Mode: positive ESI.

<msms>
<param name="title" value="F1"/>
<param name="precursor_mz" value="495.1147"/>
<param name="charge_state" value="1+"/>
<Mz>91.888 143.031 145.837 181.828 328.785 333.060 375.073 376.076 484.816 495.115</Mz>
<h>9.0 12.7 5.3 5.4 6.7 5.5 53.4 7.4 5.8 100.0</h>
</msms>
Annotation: Ion C18H24N4NaO9S+, likely [M+Na]+ of C18H24N4O9S; structure open. Likely class: Benzene and substituted derivatives. This ion alone may not settle the call. RT 2.8 min.

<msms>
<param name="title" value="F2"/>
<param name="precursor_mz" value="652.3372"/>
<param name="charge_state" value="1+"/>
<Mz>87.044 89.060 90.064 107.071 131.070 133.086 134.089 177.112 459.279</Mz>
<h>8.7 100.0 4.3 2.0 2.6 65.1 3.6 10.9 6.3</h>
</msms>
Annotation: Ion C26H54NO17+, likely [M+NH4]+ of C26H50O17; structure open. Likely class: Organooxygen compounds. RT 2.5 min.
Structure candidates for C26H50O17 [M+NH4]+, most likely first: O=C(O)C1OC(OCCOCCOCCOCCOCCOCCOCCOCCOCCOCCO)C(O)C(O)C1O (in silico): 15%; not listed: 85%

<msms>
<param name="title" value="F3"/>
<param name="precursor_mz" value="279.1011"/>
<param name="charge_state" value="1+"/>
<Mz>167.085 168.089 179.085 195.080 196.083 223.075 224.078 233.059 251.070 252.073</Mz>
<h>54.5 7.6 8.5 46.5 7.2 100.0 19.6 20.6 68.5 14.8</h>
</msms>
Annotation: The ion is C18H15O3+. RT 5.4 min.

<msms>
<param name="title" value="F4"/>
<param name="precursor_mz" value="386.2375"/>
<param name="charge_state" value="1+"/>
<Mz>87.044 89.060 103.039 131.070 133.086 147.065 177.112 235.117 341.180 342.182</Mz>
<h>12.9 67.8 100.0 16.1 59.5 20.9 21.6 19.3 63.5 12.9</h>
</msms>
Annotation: Ion C16H36NO9+, likely [M+NH4]+ of C16H32O9; structure open. RT 2.2 min.
Structure candidates for C16H32O9 [M+NH4]+, most likely first: CCOC(=O)COCCOCCOCCOCCOCCOCCO: 14%; not listed: 86%

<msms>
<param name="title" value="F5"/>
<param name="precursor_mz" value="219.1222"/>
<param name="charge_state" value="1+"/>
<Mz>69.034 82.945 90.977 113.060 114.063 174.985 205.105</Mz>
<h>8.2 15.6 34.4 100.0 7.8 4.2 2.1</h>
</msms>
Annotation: Ion C10H19O5+, likely [M+H]+ of C10H18O5; structure open. RT 2.7 min.
Structure candidates for C10H18O5 [M+H]+, most likely first: 2-[2-(2-hydroxyethoxy)ethoxy]ethyl 2-methylprop-2-enoate, C=C(C)C(=O)OCCOCCOCCO: 8%; O=C(OCCOCCOCCO)C1CC1 (in silico): 3%; not listed: 89%

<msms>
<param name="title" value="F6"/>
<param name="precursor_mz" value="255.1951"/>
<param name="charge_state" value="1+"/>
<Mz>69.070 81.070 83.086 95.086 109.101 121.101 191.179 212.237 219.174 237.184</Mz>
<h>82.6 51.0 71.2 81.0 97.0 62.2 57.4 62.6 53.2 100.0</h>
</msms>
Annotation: Peaks explained: 237.184 C15H25O2+, 121.101 C9H13+, 109.101 C8H13+, 95.086 C7H11+, 83.086 C6H11+, 69.070 C5H9+. Ion C15H27O3+, likely [M+H]+ of C15H26O3; structure open. RT 4.5 min.

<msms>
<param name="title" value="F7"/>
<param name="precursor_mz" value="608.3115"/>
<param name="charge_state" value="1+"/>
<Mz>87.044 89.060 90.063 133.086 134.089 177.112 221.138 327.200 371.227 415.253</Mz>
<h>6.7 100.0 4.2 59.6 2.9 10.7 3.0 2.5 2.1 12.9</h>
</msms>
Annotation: Fragment formulas: 415.253 C18H39O10+, 177.112 C8H17O4+, 133.086 C6H13O3+, 89.060 C4H9O2+. Ion C24H50NO16+, likely [M+NH4]+ of C24H46O16; structure open. RT 2.4 min.
Structure candidates for C24H46O16 [M+NH4]+, most likely first: O=C(O)C1OC(OCCOCCOCCOCCOCCOCCOCCOCCOCCO)C(O)C(O)C1O (in silico): 12%; not listed: 88%

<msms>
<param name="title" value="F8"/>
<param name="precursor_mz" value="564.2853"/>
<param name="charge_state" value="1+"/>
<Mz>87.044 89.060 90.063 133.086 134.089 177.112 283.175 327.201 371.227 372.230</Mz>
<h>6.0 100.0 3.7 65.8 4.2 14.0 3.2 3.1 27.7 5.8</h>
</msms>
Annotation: Fragments: 133.086 C6H13O3+, 89.060 C4H9O2+. Ion C22H46NO15+, likely [M+NH4]+ of C22H42O15; structure open. Likely class: Organooxygen compounds. RT 2.3 min.
Structure candidates for C22H42O15 [M+NH4]+, most likely first: O=C(O)C1OC(OCCOCCOCCOCCOCCOCCOCCOCCO)C(O)C(O)C1O (in silico): 16%; not listed: 84%

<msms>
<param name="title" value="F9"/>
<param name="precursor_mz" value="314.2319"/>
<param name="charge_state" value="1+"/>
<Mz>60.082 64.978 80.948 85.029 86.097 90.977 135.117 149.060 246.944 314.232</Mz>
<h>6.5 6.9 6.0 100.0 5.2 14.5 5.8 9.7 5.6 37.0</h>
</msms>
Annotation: The ion is C17H32NO4+. Likely class: Fatty Acyls. RT 3.8 min.

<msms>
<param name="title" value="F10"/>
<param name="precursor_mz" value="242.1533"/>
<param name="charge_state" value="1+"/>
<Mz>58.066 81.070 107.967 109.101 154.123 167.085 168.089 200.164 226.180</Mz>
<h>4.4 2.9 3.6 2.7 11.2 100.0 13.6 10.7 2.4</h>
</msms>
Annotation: Peaks explained: 167.085 C13H11+, 154.123 C9H16NO+, 58.066 C3H8N+. The ion is C16H20NO+. RT 3.4 min.

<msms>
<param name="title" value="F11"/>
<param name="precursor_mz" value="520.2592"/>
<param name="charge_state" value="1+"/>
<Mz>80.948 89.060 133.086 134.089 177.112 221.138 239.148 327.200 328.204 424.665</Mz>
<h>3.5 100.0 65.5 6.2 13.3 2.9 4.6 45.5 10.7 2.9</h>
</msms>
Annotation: Ion C20H42NO14+, likely [M+NH4]+ of C20H38O14; structure open. Likely class: Organooxygen compounds. RT 2.1 min.
Structure candidates for C20H38O14 [M+NH4]+, most likely first: O=C(O)C1OC(OCCOCCOCCOCCOCCOCCOCCO)C(O)C(O)C1O (in silico): 21%; not listed: 79%

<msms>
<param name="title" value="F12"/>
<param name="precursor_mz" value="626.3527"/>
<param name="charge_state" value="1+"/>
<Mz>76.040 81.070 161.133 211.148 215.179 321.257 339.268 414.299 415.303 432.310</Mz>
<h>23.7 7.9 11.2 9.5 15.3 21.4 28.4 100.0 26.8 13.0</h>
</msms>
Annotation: Ion C32H52NO11+, likely [M+H]+ of C32H51NO11; structure open. Likely class: Steroids and steroid derivatives. RT 3.9 min.
Structure candidates for C32H51NO11 [M+H]+, most likely first: Glycochenodeoxycholic acid 3-glucuronide, CC(CCC(=O)NCC(=O)O)C1CCC2C3C(O)CC4CC(OC5OC(C(=O)O)C(O)C(O)C5O)CCC4(C)C3CCC12C: 17%; CC(CCC(=O)NCC(=O)O)C1CCC2C3CCC4CC(OC5OC(C(=O)O)C(O)C(O)C5O)CCC4(C)C3CC(O)C12C (in silico): 12%; not listed: 71%

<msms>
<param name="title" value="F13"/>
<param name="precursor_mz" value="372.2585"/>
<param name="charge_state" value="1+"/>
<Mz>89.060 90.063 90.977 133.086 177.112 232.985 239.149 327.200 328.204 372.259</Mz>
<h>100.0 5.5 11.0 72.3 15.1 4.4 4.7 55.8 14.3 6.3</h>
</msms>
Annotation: Ion C16H38NO8+, likely [M+NH4]+ of C16H34O8; structure open. Likely class: Organooxygen compounds. RT 2.2 min.
Structure candidates for C16H34O8 [M+NH4]+, most likely first: CCOCCOCCOCCOCCOCCOCCOCCO: 20%; not listed: 80%

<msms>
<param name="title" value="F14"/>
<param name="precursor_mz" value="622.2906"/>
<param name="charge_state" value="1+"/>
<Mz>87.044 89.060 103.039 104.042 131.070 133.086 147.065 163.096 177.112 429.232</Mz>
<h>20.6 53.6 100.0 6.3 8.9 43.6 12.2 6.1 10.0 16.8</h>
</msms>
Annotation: Ion C24H48NO17+, likely [M+NH4]+ of C24H44O17; structure open. Likely class: Organooxygen compounds. RT 2.4 min.
Structure candidates for C24H44O17 [M+NH4]+, most likely first: O=C(COCCOCCOCCOCCOCCOCCOCCOCCO)OC1OC(C(=O)O)C(O)C(O)C1O (in silico): 14%; not listed: 86%

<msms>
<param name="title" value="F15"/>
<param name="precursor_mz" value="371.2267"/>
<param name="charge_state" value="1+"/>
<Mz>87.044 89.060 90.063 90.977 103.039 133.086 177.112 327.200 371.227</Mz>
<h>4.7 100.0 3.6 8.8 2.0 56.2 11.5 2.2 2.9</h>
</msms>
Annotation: Best structure, with high confidence: Octaethylene glycol, OCCOCCOCCOCCOCCOCCOCCOCCO (C16H34O9, [M+H]+). Likely class: Organooxygen compounds. RT 2.4 min.
Structure candidates for C16H34O9 [M+H]+, most likely first: Octaethylene glycol, OCCOCCOCCOCCOCCOCCOCCOCCO: 91%; not listed: 9%

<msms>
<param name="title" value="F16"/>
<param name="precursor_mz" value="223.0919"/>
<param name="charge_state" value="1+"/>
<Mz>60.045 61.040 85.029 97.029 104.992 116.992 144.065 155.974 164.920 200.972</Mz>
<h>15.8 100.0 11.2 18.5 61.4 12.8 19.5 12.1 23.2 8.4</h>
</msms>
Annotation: Ion C7H15N2O6+, likely [M+H]+ of C7H14N2O6; structure open. Likely class: Organooxygen compounds. RT 0.3 min.
Structure candidates for C7H14N2O6 [M+H]+, most likely first: NC(=O)NC1OC(CO)C(O)C(O)C1O: 49%; not listed: 51%

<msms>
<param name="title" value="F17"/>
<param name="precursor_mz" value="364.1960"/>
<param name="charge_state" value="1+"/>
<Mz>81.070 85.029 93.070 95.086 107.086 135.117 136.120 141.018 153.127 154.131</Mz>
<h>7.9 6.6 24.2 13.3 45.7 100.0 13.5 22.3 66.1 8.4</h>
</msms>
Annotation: Fragments: 153.127 C10H17O+, 135.117 C10H15+, 107.086 C8H11+. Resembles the [M+NH4]+ spectrum of 2-(hydroxymethyl)-6-[4-(hydroxymethyl)-1-propan-2-ylcyclohex-3-en-1-yl]oxyoxane-3,4,5-triol (CC(C)C1(OC2OC(CO)C(O)C(O)C2O)CC=C(CO)CC1, m/z 350.2173); the precursor differs by +O -H2. Ion C16H30NO8+, neutral C16H26O8. The scaffold is a hypothesis. RT 3.0 min.

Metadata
Organism or sample type: Homo sapiens
MS platform: Q Exactive
Sample: material: blood plasma
Project: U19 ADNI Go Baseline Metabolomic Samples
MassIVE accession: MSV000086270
